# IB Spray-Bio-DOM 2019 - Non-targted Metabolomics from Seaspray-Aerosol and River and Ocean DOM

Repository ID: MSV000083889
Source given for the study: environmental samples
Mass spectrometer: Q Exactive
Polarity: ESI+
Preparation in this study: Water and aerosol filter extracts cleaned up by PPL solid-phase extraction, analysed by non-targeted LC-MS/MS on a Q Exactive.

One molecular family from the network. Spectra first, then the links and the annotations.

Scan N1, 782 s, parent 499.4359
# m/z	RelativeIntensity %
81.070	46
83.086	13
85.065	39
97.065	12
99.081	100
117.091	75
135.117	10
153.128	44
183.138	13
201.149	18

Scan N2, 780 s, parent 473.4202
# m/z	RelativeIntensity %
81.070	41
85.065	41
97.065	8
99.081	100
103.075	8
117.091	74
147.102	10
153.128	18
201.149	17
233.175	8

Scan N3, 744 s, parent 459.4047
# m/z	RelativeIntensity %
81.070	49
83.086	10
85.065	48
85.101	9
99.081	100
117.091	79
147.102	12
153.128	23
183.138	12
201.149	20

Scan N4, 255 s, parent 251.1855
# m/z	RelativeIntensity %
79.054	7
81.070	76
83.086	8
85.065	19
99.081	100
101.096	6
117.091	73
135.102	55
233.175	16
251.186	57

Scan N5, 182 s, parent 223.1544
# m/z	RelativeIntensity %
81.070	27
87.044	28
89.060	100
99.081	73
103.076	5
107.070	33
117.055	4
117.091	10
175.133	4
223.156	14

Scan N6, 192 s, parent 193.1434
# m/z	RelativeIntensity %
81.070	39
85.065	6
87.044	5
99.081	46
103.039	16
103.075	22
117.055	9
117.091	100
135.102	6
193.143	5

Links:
N4 vs N5: delta m/z 28.031, +C2H4
N2 vs N4: delta m/z 222.235, +C16H30
N4 vs N6: delta m/z 58.042, +C3H6O
N3 vs N4: delta m/z 208.219, +C15H28
N1 vs N4: delta m/z 248.250, +C18H32

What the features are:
N4: [M+H]+, C12H26O5, CCC(CO)(CO)COCC(CC)(CO)CO, 2,2'-(Oxydimethanediyl)bis(2-ethylpropane-1,3-diol) [level 2]
N5: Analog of 2,2'-(Oxydimethanediyl)bis(2-ethylpropane-1,3-diol) (CCC(CO)(CO)COCC(CC)(CO)CO); mass difference -28.0313, -C2H4. So [M+H]+ of C10H22O5. The formula is firmer than the structure.
N2: Best formula C28H56O5 as [M+H]+; not identified further.
N6: Likely formula C9H20O4 ([M+H]+, ion C9H21O4+).
N3: Best ion formula, uncertain: C27H55O5+.
N1: Best ion formula, uncertain: C30H59O5+.
